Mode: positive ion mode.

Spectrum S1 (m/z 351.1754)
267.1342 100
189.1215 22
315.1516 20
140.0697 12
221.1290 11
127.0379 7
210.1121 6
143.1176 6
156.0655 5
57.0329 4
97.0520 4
Ion C14H27N2O8+, likely [M+H]+ of C14H26N2O8; structure open. (p = 0.95). Elutes at 1.5 min.
Peak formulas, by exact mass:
267.1342 C13H19N2O4+
221.1290 C12H17N2O2+
210.1121 C11H16NO3+
156.0655 C7H10NO3+
143.1176 C7H15N2O+
140.0697 C7H10NO2+
127.0379 C6H7O3+
57.0329 C3H5O+

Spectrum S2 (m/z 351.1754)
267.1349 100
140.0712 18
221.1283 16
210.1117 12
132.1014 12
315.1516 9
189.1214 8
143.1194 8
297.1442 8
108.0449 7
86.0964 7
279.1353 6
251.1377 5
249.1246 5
Ion C14H27N2O8+, likely [M+H]+ of C14H26N2O8; structure open. (p = 0.96). Elutes at 1.6 min.
Peak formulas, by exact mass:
297.1442 C14H21N2O5+
279.1353 C14H19N2O4+
267.1349 C13H19N2O4+
251.1377 C13H19N2O3+
221.1283 C12H17N2O2+
210.1117 C11H16NO3+
140.0712 C7H10NO2+
132.1014 C6H14NO2+
108.0449 C6H6NO+
86.0964 C5H12N+

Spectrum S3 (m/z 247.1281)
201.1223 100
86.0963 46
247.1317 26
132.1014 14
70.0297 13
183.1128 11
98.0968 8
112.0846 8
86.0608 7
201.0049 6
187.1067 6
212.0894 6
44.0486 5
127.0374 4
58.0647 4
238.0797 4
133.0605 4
Ion C10H19N2O5+, likely [M+H]+ of C10H18N2O5; structure open. (p = 0.94). Elutes at 1.6 min.
Peak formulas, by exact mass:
201.1223 C9H17N2O3+
187.1067 C8H15N2O3+
183.1128 C9H15N2O2+
133.0605 C4H9N2O3+
132.1014 C6H14NO2+
98.0968 C6H12N+
86.0963 C5H12N+
86.0608 C4H8NO+
58.0647 C3H8N+
44.0486 C2H6N+
Candidates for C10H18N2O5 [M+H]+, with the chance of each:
beta-Aspartylleucine, CC(C)CC(NC(=O)CC(N)C(=O)O)C(=O)O: 0.43
Asp-Ile, CCC(C)C(NC(=O)C(N)CC(=O)O)C(=O)O: 0.03
none of these: 0.54

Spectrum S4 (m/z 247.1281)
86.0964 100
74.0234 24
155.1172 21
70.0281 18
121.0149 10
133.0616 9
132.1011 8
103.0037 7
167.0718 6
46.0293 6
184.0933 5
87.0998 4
Ion C10H19N2O5+, likely [M+H]+ of C10H18N2O5; structure open. (p = 0.96). Elutes at 1.6 min.
Peak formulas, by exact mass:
155.1172 C8H15N2O+
132.1011 C6H14NO2+
86.0964 C5H12N+
74.0234 C2H4NO2+
70.0281 C3H4NO+
46.0293 CH4NO+
Candidates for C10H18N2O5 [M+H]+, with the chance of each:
beta-Aspartylleucine, CC(C)CC(NC(=O)CC(N)C(=O)O)C(=O)O: 0.50
none of these: 0.50

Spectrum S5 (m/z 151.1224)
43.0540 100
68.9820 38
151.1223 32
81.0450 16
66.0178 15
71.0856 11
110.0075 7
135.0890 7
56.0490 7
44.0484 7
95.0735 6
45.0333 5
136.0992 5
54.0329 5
Ion formula C9H15N2+; adduct and structure open. (p = 0.97). Elutes at 1.6 min.
Peak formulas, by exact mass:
151.1223 C9H15N2+ (precursor)
81.0450 C4H5N2+
71.0856 C5H11+
56.0490 C3H6N+
54.0329 C3H4N+
44.0484 C2H6N+
43.0540 C3H7+
Candidates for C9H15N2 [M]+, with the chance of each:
1-pentylpyrazin-1-ium, CCCCC[n+]1ccncc1: 0.28
1-pentylpyridazin-1-ium, CCCCC[n+]1ccccn1: 0.19
1-(3-methylbutyl)pyrazin-1-ium, CC(C)CC[n+]1ccncc1: 0.13
1-pentylpyrimidin-1-ium, CCCCC[n+]1cccnc1: 0.10
none of these: 0.30

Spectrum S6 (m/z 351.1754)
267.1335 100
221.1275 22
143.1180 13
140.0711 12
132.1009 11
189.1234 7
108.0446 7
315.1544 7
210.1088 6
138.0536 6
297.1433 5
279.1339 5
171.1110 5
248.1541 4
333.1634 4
Ion C14H27N2O8+, likely [M+H]+ of C14H26N2O8; structure open. Likely class: Carboxylic acids and derivatives. (p = 0.95). Elutes at 1.6 min.
Peak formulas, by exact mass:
333.1634 C14H25N2O7+
315.1544 C14H23N2O6+
297.1433 C14H21N2O5+
279.1339 C14H19N2O4+
267.1335 C13H19N2O4+
221.1275 C12H17N2O2+
189.1234 C8H17N2O3+
143.1180 C7H15N2O+
140.0711 C7H10NO2+
132.1009 C6H14NO2+
108.0446 C6H6NO+

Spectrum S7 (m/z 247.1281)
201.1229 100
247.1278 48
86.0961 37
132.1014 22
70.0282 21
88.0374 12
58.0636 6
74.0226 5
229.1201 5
Ion C10H19N2O5+, likely [M+H]+ of C10H18N2O5; structure open. (p = 0.97). Elutes at 1.6 min.
Peak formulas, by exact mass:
247.1278 C10H19N2O5+ (precursor)
201.1229 C9H17N2O3+
132.1014 C6H14NO2+
86.0961 C5H12N+
74.0226 C2H4NO2+
70.0282 C3H4NO+
Candidates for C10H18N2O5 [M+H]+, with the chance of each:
beta-Aspartylleucine, CC(C)CC(NC(=O)CC(N)C(=O)O)C(=O)O: 0.43
Asp-Ile, CCC(C)C(NC(=O)C(N)CC(=O)O)C(=O)O: 0.03
none of these: 0.54

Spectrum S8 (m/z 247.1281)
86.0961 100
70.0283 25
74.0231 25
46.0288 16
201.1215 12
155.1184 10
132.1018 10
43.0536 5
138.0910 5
Ion C10H19N2O5+, likely [M+H]+ of C10H18N2O5; structure open. (p = 0.98). Elutes at 1.6 min.
Peak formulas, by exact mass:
155.1184 C8H15N2O+
138.0910 C8H12NO+
132.1018 C6H14NO2+
86.0961 C5H12N+
74.0231 C2H4NO2+
70.0283 C3H4NO+
46.0288 CH4NO+
43.0536 C3H7+
Candidates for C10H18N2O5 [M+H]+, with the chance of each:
beta-Aspartylleucine, CC(C)CC(NC(=O)CC(N)C(=O)O)C(=O)O: 0.50
none of these: 0.50

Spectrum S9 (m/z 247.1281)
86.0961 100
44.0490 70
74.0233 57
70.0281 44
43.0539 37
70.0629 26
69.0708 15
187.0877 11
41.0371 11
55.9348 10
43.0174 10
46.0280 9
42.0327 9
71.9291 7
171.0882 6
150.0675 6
Ion C10H19N2O5+, likely [M+H]+ of C10H18N2O5; structure open. Likely class: Carboxylic acids and derivatives. (p = 0.98). Elutes at 1.6 min.
Peak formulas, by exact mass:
86.0961 C5H12N+
74.0233 C2H4NO2+
70.0281 C3H4NO+
46.0280 CH4NO+
44.0490 C2H6N+
43.0539 C3H7+
43.0174 C2H3O+
Candidates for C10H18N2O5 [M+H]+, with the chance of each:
beta-Aspartylleucine, CC(C)CC(NC(=O)CC(N)C(=O)O)C(=O)O: 0.38
Leu-Asp, CC(C)CC(N)C(=O)NC(CC(=O)O)C(=O)O: 0.04
none of these: 0.58

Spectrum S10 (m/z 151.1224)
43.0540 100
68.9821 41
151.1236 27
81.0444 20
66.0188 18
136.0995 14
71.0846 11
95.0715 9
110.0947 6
Ion formula C9H15N2+; adduct and structure open. (p = 0.97). Elutes at 1.6 min.
Peak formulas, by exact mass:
151.1236 C9H15N2+ (precursor)
136.0995 C8H12N2+•
81.0444 C4H5N2+
71.0846 C5H11+
43.0540 C3H7+
Candidates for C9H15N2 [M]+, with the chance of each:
1-pentylpyrazin-1-ium, CCCCC[n+]1ccncc1: 0.28
1-pentylpyridazin-1-ium, CCCCC[n+]1ccccn1: 0.19
1-(3-methylbutyl)pyrazin-1-ium, CC(C)CC[n+]1ccncc1: 0.13
1-pentylpyrimidin-1-ium, CCCCC[n+]1cccnc1: 0.10
none of these: 0.30

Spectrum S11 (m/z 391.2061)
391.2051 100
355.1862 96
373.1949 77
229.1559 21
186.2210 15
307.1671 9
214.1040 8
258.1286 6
Ion C17H31N2O8+, likely [M+H]+ of C17H30N2O8; structure open. (p = 0.93). Elutes at 1.6 min.
Peak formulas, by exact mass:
391.2051 C17H31N2O8+ (precursor)
373.1949 C17H29N2O7+
355.1862 C17H27N2O6+
186.2210 C12H28N+
Candidates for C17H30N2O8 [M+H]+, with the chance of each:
CC(C)CC(NC(=O)C1CCCN1CC(=O)C(O)C(O)C(O)CO)C(=O)O (in silico): 0.11
CCC(C)C(NC(=O)C1CCCN1CC(=O)C(O)C(O)C(O)CO)C(=O)O (in silico): 0.03
none of these: 0.86

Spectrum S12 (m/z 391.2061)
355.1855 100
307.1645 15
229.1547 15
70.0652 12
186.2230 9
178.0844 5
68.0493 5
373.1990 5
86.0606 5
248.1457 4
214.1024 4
Ion C17H31N2O8+, likely [M+H]+ of C17H30N2O8; structure open. (p = 0.96). Elutes at 1.6 min.
Peak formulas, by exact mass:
355.1855 C17H27N2O6+
307.1645 C16H23N2O4+
229.1547 C11H21N2O3+
86.0606 C4H8NO+
70.0652 C4H8N+
68.0493 C4H6N+

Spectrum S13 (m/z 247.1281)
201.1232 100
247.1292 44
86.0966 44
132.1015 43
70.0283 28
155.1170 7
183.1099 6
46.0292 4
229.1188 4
Ion C10H19N2O5+, likely [M+H]+ of C10H18N2O5; structure open. (p = 0.98). Elutes at 1.7 min.
Peak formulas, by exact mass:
247.1292 C10H19N2O5+ (precursor)
229.1188 C10H17N2O4+
201.1232 C9H17N2O3+
155.1170 C8H15N2O+
132.1015 C6H14NO2+
86.0966 C5H12N+
70.0283 C3H4NO+
46.0292 CH4NO+
Candidates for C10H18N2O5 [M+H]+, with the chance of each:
beta-Aspartylleucine, CC(C)CC(NC(=O)CC(N)C(=O)O)C(=O)O: 0.43
Asp-Ile, CCC(C)C(NC(=O)C(N)CC(=O)O)C(=O)O: 0.03
none of these: 0.54

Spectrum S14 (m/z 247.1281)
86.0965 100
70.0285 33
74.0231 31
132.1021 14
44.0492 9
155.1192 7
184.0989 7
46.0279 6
Ion C10H19N2O5+, likely [M+H]+ of C10H18N2O5; structure open. (p = 0.99). Elutes at 1.7 min.
Peak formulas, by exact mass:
132.1021 C6H14NO2+
86.0965 C5H12N+
74.0231 C2H4NO2+
70.0285 C3H4NO+
46.0279 CH4NO+
44.0492 C2H6N+
Candidates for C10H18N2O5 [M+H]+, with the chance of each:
beta-Aspartylleucine, CC(C)CC(NC(=O)CC(N)C(=O)O)C(=O)O: 0.50
none of these: 0.50

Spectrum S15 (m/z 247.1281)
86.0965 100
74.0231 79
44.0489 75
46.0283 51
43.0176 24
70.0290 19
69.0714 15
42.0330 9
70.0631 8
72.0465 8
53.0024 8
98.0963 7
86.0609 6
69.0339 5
Ion C10H19N2O5+, likely [M+H]+ of C10H18N2O5; structure open. (p = 0.99). Elutes at 1.7 min.
Peak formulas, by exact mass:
98.0963 C6H12N+
86.0965 C5H12N+
86.0609 C4H8NO+
74.0231 C2H4NO2+
70.0290 C3H4NO+
69.0339 C4H5O+
53.0024 C3HO+
46.0283 CH4NO+
44.0489 C2H6N+
43.0176 C2H3O+
42.0330 C2H4N+
Candidates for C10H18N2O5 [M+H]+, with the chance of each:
beta-Aspartylleucine, CC(C)CC(NC(=O)CC(N)C(=O)O)C(=O)O: 0.38
Leu-Asp, CC(C)CC(N)C(=O)NC(CC(=O)O)C(=O)O: 0.04
none of these: 0.58

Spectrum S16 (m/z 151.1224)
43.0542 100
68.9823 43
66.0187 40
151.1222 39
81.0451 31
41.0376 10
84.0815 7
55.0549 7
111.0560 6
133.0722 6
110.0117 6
Ion formula C9H15N2+; adduct and structure open. (p = 0.97). Elutes at 1.7 min.
Peak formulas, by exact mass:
151.1222 C9H15N2+ (precursor)
84.0815 C5H10N+
81.0451 C4H5N2+
55.0549 C4H7+
43.0542 C3H7+
41.0376 C3H5+
Candidates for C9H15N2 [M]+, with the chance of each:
1-pentylpyrazin-1-ium, CCCCC[n+]1ccncc1: 0.28
1-pentylpyridazin-1-ium, CCCCC[n+]1ccccn1: 0.19
1-(3-methylbutyl)pyrazin-1-ium, CC(C)CC[n+]1ccncc1: 0.13
1-pentylpyrimidin-1-ium, CCCCC[n+]1cccnc1: 0.10
none of these: 0.30

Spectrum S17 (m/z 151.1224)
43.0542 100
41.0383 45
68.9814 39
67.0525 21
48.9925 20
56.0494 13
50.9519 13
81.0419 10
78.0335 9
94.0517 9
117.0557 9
Ion formula C9H15N2+; adduct and structure open. (p = 0.92). Elutes at 1.7 min.
Peak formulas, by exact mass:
78.0335 C5H4N+
56.0494 C3H6N+
43.0542 C3H7+
41.0383 C3H5+

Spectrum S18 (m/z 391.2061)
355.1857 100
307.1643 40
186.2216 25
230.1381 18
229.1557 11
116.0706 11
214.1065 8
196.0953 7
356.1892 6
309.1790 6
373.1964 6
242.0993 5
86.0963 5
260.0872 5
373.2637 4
Ion C17H31N2O8+, likely [M+H]+ of C17H30N2O8; structure open. (p = 0.95). Elutes at 1.7 min.
Peak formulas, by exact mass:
373.1964 C17H29N2O7+
355.1857 C17H27N2O6+
309.1790 C16H25N2O4+
307.1643 C16H23N2O4+
230.1381 C11H20NO4+
229.1557 C11H21N2O3+
214.1065 C10H16NO4+
196.0953 C10H14NO3+
186.2216 C12H28N+
116.0706 C5H10NO2+
86.0963 C5H12N+

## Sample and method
Species: Penicillium atrosanguineum
Mass spectrometer: 6545 Q-TOF LC/MS
Preparation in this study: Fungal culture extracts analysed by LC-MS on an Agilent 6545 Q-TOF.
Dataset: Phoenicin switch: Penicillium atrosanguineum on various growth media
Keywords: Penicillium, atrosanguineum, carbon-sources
